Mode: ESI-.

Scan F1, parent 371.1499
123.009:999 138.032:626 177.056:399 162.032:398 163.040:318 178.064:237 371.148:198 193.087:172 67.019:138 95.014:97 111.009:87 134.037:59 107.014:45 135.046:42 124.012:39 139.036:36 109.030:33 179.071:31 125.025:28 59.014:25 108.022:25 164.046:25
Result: C21H23O6-; most likely C21H24O6 as [M-H]-. No structure assigned. Energy setting: 27.5.
Assigned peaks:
- m/z 67.019 C4H3O-
- m/z 95.014 C5H3O2-
- m/z 111.009 C5H3O3-
- m/z 135.046 C8H7O2-
- m/z 138.032 C7H6O3-•
- m/z 162.032 C9H6O3-•
- m/z 163.040 C9H7O3-
- m/z 177.056 C10H9O3-
- m/z 178.064 C10H10O3-•
- m/z 193.087 C11H13O3-
- m/z 371.148 C21H23O6- (precursor)

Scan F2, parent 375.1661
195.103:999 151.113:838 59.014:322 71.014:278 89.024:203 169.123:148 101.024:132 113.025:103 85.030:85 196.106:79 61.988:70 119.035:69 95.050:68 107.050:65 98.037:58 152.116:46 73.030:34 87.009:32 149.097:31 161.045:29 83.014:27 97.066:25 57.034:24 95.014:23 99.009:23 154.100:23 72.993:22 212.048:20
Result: C17H27O9-; most likely C17H28O9 as [M-H]-. No structure assigned. Energy setting: 27.5.
Assigned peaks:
- m/z 59.014 C2H3O2-
- m/z 71.014 C3H3O2-
- m/z 85.030 C4H5O2-
- m/z 89.024 C3H5O3-
- m/z 95.050 C6H7O-
- m/z 101.024 C4H5O3-
- m/z 107.050 C7H7O-
- m/z 113.025 C5H5O3-
- m/z 119.035 C4H7O4-
- m/z 151.113 C10H15O-
- m/z 169.123 C10H17O2-
- m/z 195.103 C11H15O3-

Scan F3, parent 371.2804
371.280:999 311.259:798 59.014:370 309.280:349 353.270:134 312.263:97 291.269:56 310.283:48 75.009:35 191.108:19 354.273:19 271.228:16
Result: Composition C21H39O5-; not identified further. Energy setting: 27.5.
Assigned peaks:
- m/z 59.014 C2H3O2-
- m/z 75.009 C2H3O3-
- m/z 309.280 C20H37O2- (CH2O3 lost)
- m/z 311.259 C19H35O3- (C2H4O2 lost)
- m/z 371.280 C21H39O5- (precursor)

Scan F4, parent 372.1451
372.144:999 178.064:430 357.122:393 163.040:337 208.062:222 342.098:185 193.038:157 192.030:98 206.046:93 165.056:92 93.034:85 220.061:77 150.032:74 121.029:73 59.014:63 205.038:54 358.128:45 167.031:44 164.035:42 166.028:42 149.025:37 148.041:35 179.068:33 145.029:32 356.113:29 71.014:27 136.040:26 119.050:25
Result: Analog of N-trans-Sinapoyltyramine (COc1cc(C=CC(=O)NCCc2ccc(O)cc2)cc(OC)c1O); mass difference +30.0106, +CH2O. (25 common, 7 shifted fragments) Likely C20H23NO6, observed as [M-H]-. The link is tentative. Energy setting: 27.5.
Assigned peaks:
- m/z 71.014 C3H3O2-
- m/z 93.034 C6H5O-
- m/z 119.050 C8H7O-
- m/z 121.029 C7H5O2-
- m/z 136.040 C7H6NO2-
- m/z 145.029 C9H5O2-
- m/z 148.041 C8H6NO2-
- m/z 149.025 C8H5O3-
- m/z 150.032 C8H6O3-•
- m/z 163.040 C9H7O3-
- m/z 165.056 C9H9O3-
- m/z 178.064 C10H10O3-•
- m/z 192.030 C9H6NO4-
- m/z 193.038 C9H7NO4-•
- m/z 205.038 C10H7NO4-•
- m/z 206.046 C10H8NO4-
- m/z 208.062 C10H10NO4-
- m/z 220.061 C11H10NO4-
- m/z 342.098 C18H16NO6- (C2H6 lost)
- m/z 357.122 C19H19NO6-•
- m/z 372.144 C20H22NO6- (precursor)

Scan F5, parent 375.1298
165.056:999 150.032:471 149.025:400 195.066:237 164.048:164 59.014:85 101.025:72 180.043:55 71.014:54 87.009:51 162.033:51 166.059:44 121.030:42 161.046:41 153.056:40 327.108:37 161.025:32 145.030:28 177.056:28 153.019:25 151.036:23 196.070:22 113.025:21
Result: C16H23O10-; most likely C16H24O10 as [M-H]-. No structure assigned. Likely class: Organooxygen compounds. Energy setting: 27.5.
Assigned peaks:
- m/z 59.014 C2H3O2-
- m/z 71.014 C3H3O2-
- m/z 87.009 C3H3O3-
- m/z 101.025 C4H5O3-
- m/z 121.030 C7H5O2-
- m/z 149.025 C8H5O3-
- m/z 150.032 C8H6O3-•
- m/z 153.056 C8H9O3-
- m/z 161.046 C6H9O5-
- m/z 164.048 C9H8O3-•
- m/z 165.056 C9H9O3-
- m/z 195.066 C10H11O4-
Possible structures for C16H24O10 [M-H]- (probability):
- Guaiacylglycerol 2-glucoside, COc1cc(C(O)C(CO)OC2OC(CO)C(O)C(O)C2O)ccc1O 0.20
- COc1cc(C(CO)C(O)OC2OC(CO)C(O)C(O)C2O)ccc1O 0.05
- COc1cc(C(O)C(O)CO)ccc1OC1OC(CO)C(O)C(O)C1O 0.04
- not listed 0.71

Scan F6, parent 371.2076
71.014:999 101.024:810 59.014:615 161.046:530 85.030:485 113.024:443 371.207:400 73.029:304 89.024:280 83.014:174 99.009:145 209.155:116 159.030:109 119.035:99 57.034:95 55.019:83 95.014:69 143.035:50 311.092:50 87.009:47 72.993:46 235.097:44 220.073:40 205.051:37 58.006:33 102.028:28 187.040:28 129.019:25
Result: C19H31O7-; most likely C19H32O7 as [M-H]-. No structure assigned. Energy setting: 27.5.
Assigned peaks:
- m/z 55.019 C3H3O-
- m/z 57.034 C3H5O-
- m/z 59.014 C2H3O2-
- m/z 71.014 C3H3O2-
- m/z 72.993 C2HO3-
- m/z 73.029 C3H5O2-
- m/z 83.014 C4H3O2-
- m/z 85.030 C4H5O2-
- m/z 87.009 C3H3O3-
- m/z 89.024 C3H5O3-
- m/z 95.014 C5H3O2-
- m/z 99.009 C4H3O3-
- m/z 101.024 C4H5O3-
- m/z 113.024 C5H5O3-
- m/z 119.035 C4H7O4-
- m/z 143.035 C6H7O4-
- m/z 159.030 C6H7O5-
- m/z 161.046 C6H9O5-
- m/z 209.155 C13H21O2-
- m/z 371.207 C19H31O7- (precursor)

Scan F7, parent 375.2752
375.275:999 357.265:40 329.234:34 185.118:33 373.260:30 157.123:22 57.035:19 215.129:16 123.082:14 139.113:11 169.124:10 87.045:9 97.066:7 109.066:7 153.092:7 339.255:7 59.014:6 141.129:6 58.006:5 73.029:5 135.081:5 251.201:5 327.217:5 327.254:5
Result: C20H39O6-; most likely C20H40O6 as [M-H]-. No structure assigned. Energy setting: 27.5.
Assigned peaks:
- m/z 57.035 C3H5O-
- m/z 59.014 C2H3O2-
- m/z 73.029 C3H5O2-
- m/z 87.045 C4H7O2-
- m/z 97.066 C6H9O-
- m/z 109.066 C7H9O-
- m/z 123.082 C8H11O-
- m/z 135.081 C9H11O-
- m/z 139.113 C9H15O-
- m/z 141.129 C9H17O-
- m/z 153.092 C9H13O2-
- m/z 157.123 C9H17O2-
- m/z 169.124 C10H17O2-
- m/z 185.118 C10H17O3-
- m/z 215.129 C11H19O4-
- m/z 327.254 C19H35O4- (CH4O2 lost)
- m/z 329.234 C18H33O5- (C2H6O lost)
- m/z 339.255 C20H35O4- (2 H2O lost)
- m/z 357.265 C20H37O5- (H2O lost)
- m/z 375.275 C20H39O6- (precursor)

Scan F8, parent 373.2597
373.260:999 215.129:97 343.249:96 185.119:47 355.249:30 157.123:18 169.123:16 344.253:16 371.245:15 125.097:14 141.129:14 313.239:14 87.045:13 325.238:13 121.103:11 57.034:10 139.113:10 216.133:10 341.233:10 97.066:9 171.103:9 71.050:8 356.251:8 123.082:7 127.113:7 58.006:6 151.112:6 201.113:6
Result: Composition C20H37O6-; not identified further. Energy setting: 27.5.
Assigned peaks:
- m/z 57.034 C3H5O-
- m/z 71.050 C4H7O-
- m/z 87.045 C4H7O2-
- m/z 97.066 C6H9O-
- m/z 121.103 C9H13-
- m/z 123.082 C8H11O-
- m/z 125.097 C8H13O-
- m/z 127.113 C8H15O-
- m/z 139.113 C9H15O-
- m/z 141.129 C9H17O-
- m/z 157.123 C9H17O2-
- m/z 169.123 C10H17O2-
- m/z 171.103 C9H15O3-
- m/z 185.119 C10H17O3-
- m/z 201.113 C10H17O4-
- m/z 215.129 C11H19O4-
- m/z 313.239 C18H33O4- (C2H4O2 lost)
- m/z 373.260 C20H37O6- (precursor)

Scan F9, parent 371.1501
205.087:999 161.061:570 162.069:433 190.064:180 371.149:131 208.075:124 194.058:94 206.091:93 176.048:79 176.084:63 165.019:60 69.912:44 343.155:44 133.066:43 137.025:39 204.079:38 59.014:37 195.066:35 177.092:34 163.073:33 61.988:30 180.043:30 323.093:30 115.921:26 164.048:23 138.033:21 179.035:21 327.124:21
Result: C21H23O6-; most likely C21H24O6 as [M-H]-. No structure assigned. Energy setting: 27.5.
Assigned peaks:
- m/z 133.066 C9H9O-
- m/z 161.061 C10H9O2-
- m/z 162.069 C10H10O2-•
- m/z 165.019 C8H5O4-
- m/z 190.064 C11H10O3-•
- m/z 205.087 C12H13O3-
- m/z 208.075 C11H12O4-•
- m/z 343.155 C20H23O5- (CO lost)
- m/z 371.149 C21H23O6- (precursor)

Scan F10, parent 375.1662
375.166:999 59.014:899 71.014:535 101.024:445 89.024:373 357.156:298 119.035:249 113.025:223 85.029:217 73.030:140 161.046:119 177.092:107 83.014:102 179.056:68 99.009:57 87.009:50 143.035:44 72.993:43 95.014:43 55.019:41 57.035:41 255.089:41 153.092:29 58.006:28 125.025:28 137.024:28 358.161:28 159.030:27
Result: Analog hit: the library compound | CC1=C(COC2OC(CO)C(O)C(O)C2O)C(C(CO)C(=O)O)CC1 | [M-H]- | delta +14.0157 | +CH2. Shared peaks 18, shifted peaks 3. That gives C17H28O9 ([M-H]-). Most simply one more CH2 (methylated form or homolog), position undetermined. The formula is firmer than the structure. Energy setting: 27.5.
Assigned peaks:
- m/z 55.019 C3H3O-
- m/z 57.035 C3H5O-
- m/z 59.014 C2H3O2-
- m/z 71.014 C3H3O2-
- m/z 72.993 C2HO3-
- m/z 73.030 C3H5O2-
- m/z 83.014 C4H3O2-
- m/z 85.029 C4H5O2-
- m/z 87.009 C3H3O3-
- m/z 89.024 C3H5O3-
- m/z 95.014 C5H3O2-
- m/z 101.024 C4H5O3-
- m/z 113.025 C5H5O3-
- m/z 119.035 C4H7O4-
- m/z 143.035 C6H7O4-
- m/z 161.046 C6H9O5-
- m/z 177.092 C11H13O2-
- m/z 179.056 C6H11O6-
- m/z 357.156 C17H25O8- (H2O lost)
- m/z 375.166 C17H27O9- (precursor)

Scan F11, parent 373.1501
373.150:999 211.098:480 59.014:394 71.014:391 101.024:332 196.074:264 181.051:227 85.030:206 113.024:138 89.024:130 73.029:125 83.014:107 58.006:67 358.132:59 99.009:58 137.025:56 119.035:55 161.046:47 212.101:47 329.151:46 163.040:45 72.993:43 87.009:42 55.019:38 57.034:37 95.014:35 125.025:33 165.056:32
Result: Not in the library, but it fragments like 2-[4-(3-hydroxybutyl)phenoxy]-6-(hydroxymethyl)oxane-3,4,5-triol (CC(O)CCc1ccc(OC2OC(CO)C(O)C(O)C2O)cc1) offset by +46.0055 = +CH2O2. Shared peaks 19, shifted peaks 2. Ion C17H25O9-, neutral C17H26O9. The link is tentative. Energy setting: 27.5.
Assigned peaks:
- m/z 55.019 C3H3O-
- m/z 57.034 C3H5O-
- m/z 59.014 C2H3O2-
- m/z 71.014 C3H3O2-
- m/z 72.993 C2HO3-
- m/z 73.029 C3H5O2-
- m/z 83.014 C4H3O2-
- m/z 85.030 C4H5O2-
- m/z 87.009 C3H3O3-
- m/z 89.024 C3H5O3-
- m/z 95.014 C5H3O2-
- m/z 99.009 C4H3O3-
- m/z 101.024 C4H5O3-
- m/z 113.024 C5H5O3-
- m/z 119.035 C4H7O4-
- m/z 125.025 C6H5O3-
- m/z 161.046 C6H9O5-
- m/z 211.098 C11H15O4-
- m/z 373.150 C17H25O9- (precursor)

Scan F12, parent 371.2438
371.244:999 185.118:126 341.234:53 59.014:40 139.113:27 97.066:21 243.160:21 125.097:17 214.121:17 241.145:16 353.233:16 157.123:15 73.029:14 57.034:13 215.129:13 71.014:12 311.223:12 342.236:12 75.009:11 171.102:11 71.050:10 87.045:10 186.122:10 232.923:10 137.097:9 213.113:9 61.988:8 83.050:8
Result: Composition C20H35O6-; not identified further. Energy setting: 27.5.
Assigned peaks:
- m/z 57.034 C3H5O-
- m/z 59.014 C2H3O2-
- m/z 71.014 C3H3O2-
- m/z 71.050 C4H7O-
- m/z 73.029 C3H5O2-
- m/z 75.009 C2H3O3-
- m/z 83.050 C5H7O-
- m/z 87.045 C4H7O2-
- m/z 97.066 C6H9O-
- m/z 125.097 C8H13O-
- m/z 137.097 C9H13O-
- m/z 139.113 C9H15O-
- m/z 157.123 C9H17O2-
- m/z 171.102 C9H15O3-
- m/z 185.118 C10H17O3-
- m/z 215.129 C11H19O4-
- m/z 241.145 C13H21O4-
- m/z 243.160 C13H23O4-
- m/z 311.223 C18H31O4- (C2H4O2 lost)
- m/z 341.234 C19H33O5- (CH2O lost)
- m/z 353.233 C20H33O5- (H2O lost)
- m/z 371.244 C20H35O6- (precursor)

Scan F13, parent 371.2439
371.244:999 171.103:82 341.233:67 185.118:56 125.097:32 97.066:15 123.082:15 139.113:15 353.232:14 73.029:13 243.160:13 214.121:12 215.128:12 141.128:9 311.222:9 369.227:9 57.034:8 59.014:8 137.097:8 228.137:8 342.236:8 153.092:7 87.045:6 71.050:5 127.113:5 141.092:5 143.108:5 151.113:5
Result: Composition C20H35O6-; not identified further. Energy setting: 27.5.
Assigned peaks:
- m/z 57.034 C3H5O-
- m/z 59.014 C2H3O2-
- m/z 71.050 C4H7O-
- m/z 73.029 C3H5O2-
- m/z 87.045 C4H7O2-
- m/z 97.066 C6H9O-
- m/z 123.082 C8H11O-
- m/z 125.097 C8H13O-
- m/z 127.113 C8H15O-
- m/z 137.097 C9H13O-
- m/z 139.113 C9H15O-
- m/z 141.092 C8H13O2-
- m/z 141.128 C9H17O-
- m/z 143.108 C8H15O2-
- m/z 151.113 C10H15O-
- m/z 153.092 C9H13O2-
- m/z 171.103 C9H15O3-
- m/z 185.118 C10H17O3-
- m/z 215.128 C11H19O4-
- m/z 243.160 C13H23O4-
- m/z 371.244 C20H35O6- (precursor)

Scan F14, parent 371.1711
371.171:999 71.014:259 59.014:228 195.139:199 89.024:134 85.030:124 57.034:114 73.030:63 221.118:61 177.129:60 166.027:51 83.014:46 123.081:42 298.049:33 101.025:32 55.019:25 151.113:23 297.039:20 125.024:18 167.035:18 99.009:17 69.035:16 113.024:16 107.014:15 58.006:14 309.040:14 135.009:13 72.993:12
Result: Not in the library, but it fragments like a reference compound (CC(CCC1C(C(=O)O)=CC(=O)CC1(C)C)OC1OC(CO)C(O)C(O)C1O) offset by -30.0106 = -CH2O. 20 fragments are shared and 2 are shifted. Ion C18H27O8-, neutral C18H28O8. The scaffold is a hypothesis. Energy setting: 27.5.
Assigned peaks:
- m/z 55.019 C3H3O-
- m/z 57.034 C3H5O-
- m/z 59.014 C2H3O2-
- m/z 69.035 C4H5O-
- m/z 71.014 C3H3O2-
- m/z 72.993 C2HO3-
- m/z 73.030 C3H5O2-
- m/z 83.014 C4H3O2-
- m/z 85.030 C4H5O2-
- m/z 89.024 C3H5O3-
- m/z 99.009 C4H3O3-
- m/z 101.025 C4H5O3-
- m/z 113.024 C5H5O3-
- m/z 123.081 C8H11O-
- m/z 177.129 C12H17O-
- m/z 195.139 C12H19O2-
- m/z 221.118 C13H17O3-
- m/z 371.171 C18H27O8- (precursor)

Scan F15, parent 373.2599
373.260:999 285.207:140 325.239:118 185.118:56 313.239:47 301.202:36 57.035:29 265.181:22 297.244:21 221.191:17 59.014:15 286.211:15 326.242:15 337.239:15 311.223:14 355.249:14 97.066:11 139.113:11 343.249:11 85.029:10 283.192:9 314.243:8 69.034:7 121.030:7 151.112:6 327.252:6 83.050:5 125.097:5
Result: Composition C20H37O6-; not identified further. Energy setting: 27.5.
Assigned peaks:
- m/z 57.035 C3H5O-
- m/z 59.014 C2H3O2-
- m/z 69.034 C4H5O-
- m/z 85.029 C4H5O2-
- m/z 97.066 C6H9O-
- m/z 121.030 C7H5O2-
- m/z 139.113 C9H15O-
- m/z 151.112 C10H15O-
- m/z 185.118 C10H17O3-
- m/z 221.191 C15H25O-
- m/z 283.192 C16H27O4- (C4H10O2 lost)
- m/z 285.207 C16H29O4- (C4H8O2 lost)
- m/z 297.244 C18H33O3- (C2H4O3 lost)
- m/z 301.202 C16H29O5- (C4H8O lost)
- m/z 311.223 C18H31O4- (C2H6O2 lost)
- m/z 313.239 C18H33O4- (C2H4O2 lost)
- m/z 325.239 C19H33O4- (CH4O2 lost)
- m/z 337.239 C20H33O4- (2 H2O lost)
- m/z 343.249 C19H35O5- (CH2O lost)
- m/z 355.249 C20H35O5- (H2O lost)
- m/z 373.260 C20H37O6- (precursor)

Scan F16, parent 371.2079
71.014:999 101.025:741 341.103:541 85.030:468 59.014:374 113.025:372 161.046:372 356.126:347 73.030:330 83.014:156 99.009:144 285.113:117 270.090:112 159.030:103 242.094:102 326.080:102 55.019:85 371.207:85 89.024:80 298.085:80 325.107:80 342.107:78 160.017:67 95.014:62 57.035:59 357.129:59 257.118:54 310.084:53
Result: C19H31O7-; most likely C19H32O7 as [M-H]-. No structure assigned. Energy setting: 27.5.
Assigned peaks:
- m/z 55.019 C3H3O-
- m/z 57.035 C3H5O-
- m/z 59.014 C2H3O2-
- m/z 71.014 C3H3O2-
- m/z 73.030 C3H5O2-
- m/z 83.014 C4H3O2-
- m/z 85.030 C4H5O2-
- m/z 89.024 C3H5O3-
- m/z 95.014 C5H3O2-
- m/z 99.009 C4H3O3-
- m/z 101.025 C4H5O3-
- m/z 113.025 C5H5O3-
- m/z 159.030 C6H7O5-
- m/z 161.046 C6H9O5-
- m/z 257.118 C16H17O3-
- m/z 371.207 C19H31O7- (precursor)

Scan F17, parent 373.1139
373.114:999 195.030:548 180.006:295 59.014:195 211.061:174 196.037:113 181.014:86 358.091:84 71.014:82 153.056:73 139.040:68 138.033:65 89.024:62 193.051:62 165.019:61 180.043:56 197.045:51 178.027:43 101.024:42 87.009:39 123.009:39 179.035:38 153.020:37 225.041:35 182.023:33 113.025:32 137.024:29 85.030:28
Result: C16H21O10-; most likely C16H22O10 as [M-H]-. No structure assigned. Energy setting: 27.5.
Assigned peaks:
- m/z 59.014 C2H3O2-
- m/z 71.014 C3H3O2-
- m/z 85.030 C4H5O2-
- m/z 87.009 C3H3O3-
- m/z 89.024 C3H5O3-
- m/z 101.024 C4H5O3-
- m/z 113.025 C5H5O3-
- m/z 137.024 C7H5O3-
- m/z 138.033 C7H6O3-•
- m/z 139.040 C7H7O3-
- m/z 153.020 C7H5O4-
- m/z 153.056 C8H9O3-
- m/z 165.019 C8H5O4-
- m/z 179.035 C9H7O4-
- m/z 180.043 C9H8O4-•
- m/z 181.014 C8H5O5-
- m/z 193.051 C10H9O4-
- m/z 195.030 C9H7O5-
- m/z 197.045 C9H9O5-
- m/z 211.061 C10H11O5-
- m/z 225.041 C10H9O6-
- m/z 358.091 C15H18O10-•
- m/z 373.114 C16H21O10- (precursor)
Possible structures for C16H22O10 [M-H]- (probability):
- COc1cc(C(=O)COC2OC(CO)C(O)C(O)C2O)cc(OC)c1O (in silico) 0.15
- not listed 0.85

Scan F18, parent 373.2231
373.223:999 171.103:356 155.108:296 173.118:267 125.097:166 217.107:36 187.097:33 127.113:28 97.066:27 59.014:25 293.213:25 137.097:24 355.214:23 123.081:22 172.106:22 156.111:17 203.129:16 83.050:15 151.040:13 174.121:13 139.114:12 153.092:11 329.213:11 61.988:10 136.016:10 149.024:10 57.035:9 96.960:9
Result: C19H33O7-; most likely C19H34O7 as [M-H]-. No structure assigned. Energy setting: 27.5.
Assigned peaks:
- m/z 59.014 C2H3O2-
- m/z 83.050 C5H7O-
- m/z 97.066 C6H9O-
- m/z 123.081 C8H11O-
- m/z 125.097 C8H13O-
- m/z 127.113 C8H15O-
- m/z 137.097 C9H13O-
- m/z 155.108 C9H15O2-
- m/z 171.103 C9H15O3-
- m/z 173.118 C9H17O3-
- m/z 187.097 C9H15O4-
- m/z 203.129 C10H19O4-
- m/z 293.213 C18H29O3- (CH4O4 lost)
- m/z 355.214 C19H31O6- (H2O lost)
- m/z 373.223 C19H33O7- (precursor)

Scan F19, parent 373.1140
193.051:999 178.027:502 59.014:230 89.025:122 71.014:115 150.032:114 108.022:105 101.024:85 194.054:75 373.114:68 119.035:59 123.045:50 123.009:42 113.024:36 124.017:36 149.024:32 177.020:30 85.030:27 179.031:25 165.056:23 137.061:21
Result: C16H21O10-; most likely C16H22O10 as [M-H]-. No structure assigned. Likely class: Organooxygen compounds. Energy setting: 27.5.
Assigned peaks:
- m/z 59.014 C2H3O2-
- m/z 71.014 C3H3O2-
- m/z 89.025 C3H5O3-
- m/z 101.024 C4H5O3-
- m/z 108.022 C6H4O2-•
- m/z 119.035 C4H7O4-
- m/z 123.045 C7H7O2-
- m/z 150.032 C8H6O3-•
- m/z 178.027 C9H6O4-•
- m/z 193.051 C10H9O4-
- m/z 373.114 C16H21O10- (precursor)
Possible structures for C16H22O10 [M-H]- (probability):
- COc1cc(C(=O)C(O)COC2OC(CO)C(O)C(O)C2O)ccc1O (in silico) 0.15
- COc1cc(C(=O)C(CO)OC2OC(CO)C(O)C(O)C2O)ccc1O (in silico) 0.06
- not listed 0.79

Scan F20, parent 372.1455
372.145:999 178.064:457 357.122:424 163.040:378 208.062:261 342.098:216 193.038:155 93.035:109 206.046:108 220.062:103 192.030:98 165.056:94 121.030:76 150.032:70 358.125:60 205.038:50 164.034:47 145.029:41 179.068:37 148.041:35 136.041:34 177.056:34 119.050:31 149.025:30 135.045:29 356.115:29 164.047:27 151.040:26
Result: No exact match. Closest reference: N-trans-Sinapoyltyramine, COc1cc(C=CC(=O)NCCc2ccc(O)cc2)cc(OC)c1O ([M-H]- 342.1347), shifted by +30.0106 (+CH2O). 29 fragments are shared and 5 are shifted. That gives C20H23NO6 ([M-H]-). Energy setting: 27.5.
Assigned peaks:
- m/z 93.035 C6H5O-
- m/z 119.050 C8H7O-
- m/z 121.030 C7H5O2-
- m/z 135.045 C8H7O2-
- m/z 136.041 C7H6NO2-
- m/z 145.029 C9H5O2-
- m/z 148.041 C8H6NO2-
- m/z 149.025 C8H5O3-
- m/z 150.032 C8H6O3-•
- m/z 151.040 C8H7O3-
- m/z 163.040 C9H7O3-
- m/z 165.056 C9H9O3-
- m/z 178.064 C10H10O3-•
- m/z 192.030 C9H6NO4-
- m/z 193.038 C9H7NO4-•
- m/z 205.038 C10H7NO4-•
- m/z 206.046 C10H8NO4-
- m/z 208.062 C10H10NO4-
- m/z 220.062 C11H10NO4-
- m/z 342.098 C18H16NO6- (C2H6 lost)
- m/z 356.115 C19H18NO6- (CH4 lost)
- m/z 357.122 C19H19NO6-•
- m/z 372.145 C20H22NO6- (precursor)

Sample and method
Species named by the depositors: Laurus nobilis
Instrument: Q Exactive
Project: Reference metabolome of Laurus nobilis, several tissues, redundant spectra removed
